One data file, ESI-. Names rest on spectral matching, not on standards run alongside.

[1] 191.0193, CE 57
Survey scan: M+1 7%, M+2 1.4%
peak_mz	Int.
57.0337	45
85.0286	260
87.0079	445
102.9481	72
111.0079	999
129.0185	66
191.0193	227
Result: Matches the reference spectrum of Citric acid. Formula C6H8O7, ion [M-H]-, structure C(=O)(O)CC(O)(CC(=O)O)C(=O)O. Retention time: 3.3 min.
Peak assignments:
- 57.0337 C3H5O- (loss of C3H2O6)
- 85.0286 C4H5O2- (loss of C2H2O5)
- 87.0079 C3H3O3- (loss of C3H4O4)
- 111.0079 C5H3O3- (loss of CH4O4)
- 129.0185 C5H5O4- (loss of CH2O3)
- 191.0193 C6H7O7- (precursor)

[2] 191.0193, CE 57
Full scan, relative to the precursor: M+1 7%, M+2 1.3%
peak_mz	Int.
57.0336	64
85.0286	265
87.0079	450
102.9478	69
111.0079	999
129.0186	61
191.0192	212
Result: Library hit: Citric acid; C6H8O7; [M-H]-; C(=O)(O)CC(O)(CC(=O)O)C(=O)O. Retention time: 3.4 min.
Peak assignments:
- 57.0336 C3H5O- (loss of C3H2O6)
- 85.0286 C4H5O2- (loss of C2H2O5)
- 87.0079 C3H3O3- (loss of C3H4O4)
- 111.0079 C5H3O3- (loss of CH4O4)
- 129.0186 C5H5O4- (loss of CH2O3)
- 191.0192 C6H7O7- (precursor)

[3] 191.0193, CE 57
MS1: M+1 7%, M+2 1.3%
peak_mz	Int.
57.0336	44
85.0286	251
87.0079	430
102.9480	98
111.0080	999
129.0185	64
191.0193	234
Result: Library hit: Citric acid; C6H8O7; [M-H]-; O=C(O)CC(O)(CC(=O)O)C(=O)O. Stereochemistry is not determined. Retention time: 3.5 min.
Peak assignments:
- 57.0336 C3H5O- (loss of C3H2O6)
- 85.0286 C4H5O2- (loss of C2H2O5)
- 87.0079 C3H3O3- (loss of C3H4O4)
- 111.0080 C5H3O3- (loss of CH4O4)
- 129.0185 C5H5O4- (loss of CH2O3)
- 191.0193 C6H7O7- (precursor)

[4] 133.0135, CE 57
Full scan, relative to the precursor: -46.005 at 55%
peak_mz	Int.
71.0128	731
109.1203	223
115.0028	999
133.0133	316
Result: Composition C4H5O5-; not identified further. Retention time: 3.1 min.
Peak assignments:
- 71.0128 C3H3O2- (loss of CH2O3)
- 115.0028 C4H3O4- (loss of H2O)
- 133.0133 C4H5O5- (precursor)

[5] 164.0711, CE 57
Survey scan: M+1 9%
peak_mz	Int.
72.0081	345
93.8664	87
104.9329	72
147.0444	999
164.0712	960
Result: C9H10NO2-; most likely C9H11NO2 as [M-H]-. No structure assigned. Retention time: 3.6 min.
Peak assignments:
- 72.0081 C2H2NO2- (loss of C7H8)
- 147.0444 C9H7O2- (loss of NH3)
- 164.0712 C9H10NO2- (precursor)
Candidates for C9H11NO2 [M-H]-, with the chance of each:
- Phenylalanine, NC(Cc1ccccc1)C(=O)O 0.38
- not listed 0.62

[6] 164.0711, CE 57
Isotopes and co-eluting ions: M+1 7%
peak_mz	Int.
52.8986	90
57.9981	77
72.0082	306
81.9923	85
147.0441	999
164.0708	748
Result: C9H10NO2-; most likely C9H11NO2 as [M-H]-. No structure assigned. Retention time: 3.3 min.
Peak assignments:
- 72.0082 C2H2NO2- (loss of C7H8)
- 81.9923 C3NO2- (loss of C6H10)
- 147.0441 C9H7O2- (loss of NH3)
- 164.0708 C9H10NO2- (precursor)
Candidates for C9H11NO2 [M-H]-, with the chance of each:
- Phenylalanine, NC(Cc1ccccc1)C(=O)O 0.12
- not listed 0.88

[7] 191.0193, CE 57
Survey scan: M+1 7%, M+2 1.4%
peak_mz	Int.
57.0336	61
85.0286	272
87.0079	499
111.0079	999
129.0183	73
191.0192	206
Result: Level 2: Citric acid | C6H8O7 | [M-H]- | O=C(O)CC(O)(CC(=O)O)C(=O)O. Retention time: 3.1 min.
Peak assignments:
- 57.0336 C3H5O- (loss of C3H2O6)
- 85.0286 C4H5O2- (loss of C2H2O5)
- 87.0079 C3H3O3- (loss of C3H4O4)
- 111.0079 C5H3O3- (loss of CH4O4)
- 129.0183 C5H5O4- (loss of CH2O3)
- 191.0192 C6H7O7- (precursor)

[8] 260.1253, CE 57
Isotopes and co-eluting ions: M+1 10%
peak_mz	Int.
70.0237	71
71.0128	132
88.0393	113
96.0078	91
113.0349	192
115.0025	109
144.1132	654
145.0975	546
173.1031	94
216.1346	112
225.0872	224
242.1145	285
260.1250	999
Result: C10H18N3O5-; most likely C10H19N3O5 as [M-H]-. No structure assigned. Retention time: 3.0 min.
Peak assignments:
- 71.0128 C3H3O2- (loss of C7H15N3O3)
- 88.0393 C3H6NO2- (loss of C7H12N2O3)
- 96.0078 C4H2NO2- (loss of C6H16N2O3)
- 113.0349 C4H5N2O2- (loss of C6H13NO3)
- 115.0025 C4H3O4- (loss of C6H15N3O)
- 144.1132 C6H14N3O- (loss of C4H4O4)
- 145.0975 C6H13N2O2- (loss of C4H5NO3)
- 216.1346 C9H18N3O3- (loss of CO2)
- 225.0872 C10H13N2O4- (loss of H2O + NH3)
- 242.1145 C10H16N3O4- (loss of H2O)
- 260.1250 C10H18N3O5- (precursor)
Candidates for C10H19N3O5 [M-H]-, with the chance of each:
- Alpha-Aspartyl-lysine, NCCCCC(NC(=O)C(N)CC(=O)O)C(=O)O 0.30
- H-Lys-Asp-OH, NCCCCC(N)C(=O)NC(CC(=O)O)C(=O)O 0.06
- NC(CCCCNC(=O)C(N)CC(=O)O)C(=O)O 0.05
- not listed 0.59

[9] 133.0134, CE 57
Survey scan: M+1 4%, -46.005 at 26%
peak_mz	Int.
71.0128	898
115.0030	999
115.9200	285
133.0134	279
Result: Composition C4H5O5-; not identified further. Retention time: 3.0 min.
Peak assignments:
- 71.0128 C3H3O2- (loss of CH2O3)
- 115.0030 C4H3O4- (loss of H2O)
- 133.0134 C4H5O5- (precursor)

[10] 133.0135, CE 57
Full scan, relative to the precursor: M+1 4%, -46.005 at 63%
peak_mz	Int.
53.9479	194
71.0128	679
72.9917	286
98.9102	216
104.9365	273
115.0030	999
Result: Composition C4H5O5-; not identified further. Retention time: 3.2 min.
Peak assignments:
- 71.0128 C3H3O2- (loss of CH2O3)
- 72.9917 C2HO3- (loss of C2H4O2)
- 115.0030 C4H3O4- (loss of H2O)

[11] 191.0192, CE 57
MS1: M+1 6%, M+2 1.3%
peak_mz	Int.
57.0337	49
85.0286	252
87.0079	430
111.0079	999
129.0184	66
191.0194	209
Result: Level 2: Citric acid | C6H8O7 | [M-H]- | O=C(O)CC(O)(CC(=O)O)C(=O)O. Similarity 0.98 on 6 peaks. Retention time: 3.0 min.
Peak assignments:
- 57.0337 C3H5O- (loss of C3H2O6)
- 85.0286 C4H5O2- (loss of C2H2O5)
- 87.0079 C3H3O3- (loss of C3H4O4)
- 111.0079 C5H3O3- (loss of CH4O4)
- 129.0184 C5H5O4- (loss of CH2O3)
- 191.0194 C6H7O7- (precursor)

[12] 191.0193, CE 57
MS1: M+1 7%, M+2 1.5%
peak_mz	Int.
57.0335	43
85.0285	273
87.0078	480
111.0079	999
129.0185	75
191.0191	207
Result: [M-H]- of Citric acid (C6H8O7); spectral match. O=C(O)CC(O)(CC(=O)O)C(=O)O. Retention time: 3.2 min.
Peak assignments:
- 57.0335 C3H5O- (loss of C3H2O6)
- 85.0285 C4H5O2- (loss of C2H2O5)
- 87.0078 C3H3O3- (loss of C3H4O4)
- 111.0079 C5H3O3- (loss of CH4O4)
- 129.0185 C5H5O4- (loss of CH2O3)
- 191.0191 C6H7O7- (precursor)

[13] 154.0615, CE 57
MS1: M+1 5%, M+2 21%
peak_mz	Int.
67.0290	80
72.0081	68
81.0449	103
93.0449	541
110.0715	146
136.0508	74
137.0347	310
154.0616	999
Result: Level 2: histidine | C6H9N3O2 | [M-H]- | [nH]1cncc1CC(N)C(=O)O. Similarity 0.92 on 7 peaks. Retention time: 3.0 min.
Peak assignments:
- 67.0290 C3H3N2- (loss of C3H5NO2)
- 72.0081 C2H2NO2- (loss of C4H6N2)
- 81.0449 C4H5N2- from *Cc1cnc[nH]1
- 93.0449 C5H5N2- (loss of CH3NO2)
- 110.0715 C5H8N3- (loss of CO2)
- 136.0508 C6H6N3O- (loss of H2O)
- 137.0347 C6H5N2O2- (loss of NH3)
- 154.0616 C6H8N3O2- (precursor)

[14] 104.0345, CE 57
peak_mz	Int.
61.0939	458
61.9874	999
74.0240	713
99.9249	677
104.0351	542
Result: Composition C3H6NO3-; not identified further. Retention time: 3.7 min.
Peak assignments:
- 74.0240 C2H4NO2- (loss of CH2O)
- 104.0351 C3H6NO3- (precursor)

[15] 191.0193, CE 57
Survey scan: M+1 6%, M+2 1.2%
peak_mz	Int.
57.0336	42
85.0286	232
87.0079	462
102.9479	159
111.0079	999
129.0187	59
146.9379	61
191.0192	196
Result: C6H8O7, seen as [M-H]-. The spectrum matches Citric acid, O=C(O)CC(O)(CC(=O)O)C(=O)O (MSI level 2). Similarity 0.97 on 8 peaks. Retention time: 3.7 min.
Peak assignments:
- 57.0336 C3H5O- (loss of C3H2O6)
- 85.0286 C4H5O2- (loss of C2H2O5)
- 87.0079 C3H3O3- (loss of C3H4O4)
- 111.0079 C5H3O3- (loss of CH4O4)
- 129.0187 C5H5O4- (loss of CH2O3)
- 191.0192 C6H7O7- (precursor)

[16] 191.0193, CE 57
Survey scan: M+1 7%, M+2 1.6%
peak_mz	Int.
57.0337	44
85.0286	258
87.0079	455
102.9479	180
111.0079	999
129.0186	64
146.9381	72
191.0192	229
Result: Level 2: Citric acid | C6H8O7 | [M-H]- | OC(CC(=O)O)(CC(=O)O)C(=O)O. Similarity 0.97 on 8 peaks. Retention time: 3.7 min.
Peak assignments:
- 57.0337 C3H5O- (loss of C3H2O6)
- 85.0286 C4H5O2- (loss of C2H2O5)
- 87.0079 C3H3O3- (loss of C3H4O4)
- 111.0079 C5H3O3- (loss of CH4O4)
- 129.0186 C5H5O4- (loss of CH2O3)
- 191.0192 C6H7O7- (precursor)

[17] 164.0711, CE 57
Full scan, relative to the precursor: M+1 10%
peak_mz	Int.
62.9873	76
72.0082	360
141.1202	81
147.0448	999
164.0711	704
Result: C9H10NO2-; most likely C9H11NO2 as [M-H]-. No structure assigned. Retention time: 3.1 min.
Peak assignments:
- 72.0082 C2H2NO2- (loss of C7H8)
- 147.0448 C9H7O2- (loss of NH3)
- 164.0711 C9H10NO2- (precursor)
Candidates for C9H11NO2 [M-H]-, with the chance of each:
- Phenylalanine, NC(Cc1ccccc1)C(=O)O 0.40
- not listed 0.60

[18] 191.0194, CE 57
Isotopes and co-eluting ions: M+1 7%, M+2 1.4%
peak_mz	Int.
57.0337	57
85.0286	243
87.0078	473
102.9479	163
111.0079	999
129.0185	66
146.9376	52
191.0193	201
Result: C6H8O7, seen as [M-H]-. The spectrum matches Citric acid, O=C(O)CC(O)(CC(=O)O)C(=O)O (MSI level 2). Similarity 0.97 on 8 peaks. Retention time: 3.6 min.
Peak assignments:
- 57.0337 C3H5O- (loss of C3H2O6)
- 85.0286 C4H5O2- (loss of C2H2O5)
- 87.0078 C3H3O3- (loss of C3H4O4)
- 111.0079 C5H3O3- (loss of CH4O4)
- 129.0185 C5H5O4- (loss of CH2O3)
- 191.0193 C6H7O7- (precursor)

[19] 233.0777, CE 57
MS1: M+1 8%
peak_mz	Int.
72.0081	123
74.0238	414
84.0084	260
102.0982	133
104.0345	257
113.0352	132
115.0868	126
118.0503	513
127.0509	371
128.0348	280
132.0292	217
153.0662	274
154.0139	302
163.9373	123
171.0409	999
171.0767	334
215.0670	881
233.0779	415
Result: C8H13N2O6-; most likely C8H14N2O6 as [M-H]-. No structure assigned. Likely class: Carboxylic acids and derivatives. Retention time: 3.0 min.
Peak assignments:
- 72.0081 C2H2NO2- (loss of C6H11NO4)
- 74.0238 C2H4NO2- (loss of C6H9NO4)
- 84.0084 C3H2NO2- (loss of C5H11NO4)
- 104.0345 C3H6NO3- (loss of C5H7NO3)
- 113.0352 C4H5N2O2- (loss of C4H8O4)
- 115.0868 C5H11N2O- (loss of C3H2O5)
- 118.0503 C4H8NO3- (loss of C4H5NO3)
- 127.0509 C5H7N2O2- (loss of C3H6O4)
- 128.0348 C5H6NO3- (loss of C3H7NO3)
- 132.0292 C4H6NO4- (loss of C4H7NO2)
- 153.0662 C7H9N2O2- (loss of CH4O4)
- 154.0139 C6H4NO4- (loss of C2H9NO2)
- 171.0409 C6H7N2O4- (loss of C2H6O2)
- 171.0767 C7H11N2O3- (loss of CH2O3)
- 215.0670 C8H11N2O5- (loss of H2O)
- 233.0779 C8H13N2O6- (precursor)
Candidates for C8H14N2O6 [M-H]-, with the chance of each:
- aspartylthreonine, CC(O)C(NC(=O)C(N)CC(=O)O)C(=O)O 0.35
- H-glu-ser-oh, NC(CCC(=O)O)C(=O)NC(CO)C(=O)O 0.04
- beta-aspartyl-threonine, CC(O)C(NC(=O)CC(N)C(=O)O)C(=O)O 0.03
- not listed 0.58

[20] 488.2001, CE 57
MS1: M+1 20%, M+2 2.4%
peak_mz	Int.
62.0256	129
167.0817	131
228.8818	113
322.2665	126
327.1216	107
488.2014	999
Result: Not annotated. Retention time: 3.0 min.

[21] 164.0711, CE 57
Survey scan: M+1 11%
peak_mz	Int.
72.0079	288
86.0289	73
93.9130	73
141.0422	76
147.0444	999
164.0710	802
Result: C9H10NO2-; most likely C9H11NO2 as [M-H]-. No structure assigned. Retention time: 3.4 min.
Peak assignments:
- 72.0079 C2H2NO2- (loss of C7H8)
- 147.0444 C9H7O2- (loss of NH3)
- 164.0710 C9H10NO2- (precursor)
Candidates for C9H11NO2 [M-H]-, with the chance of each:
- Phenylalanine, NC(Cc1ccccc1)C(=O)O 0.10
- not listed 0.90

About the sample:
MS platform: Thermo Q Exactive HF hybrid Orbitrap
Dose: 20 µM
Treatment: Milnacipranhydrochloride
Medium: Brain Heart Infusion
Run type: medium control
Material: bacterial growth medium
Project: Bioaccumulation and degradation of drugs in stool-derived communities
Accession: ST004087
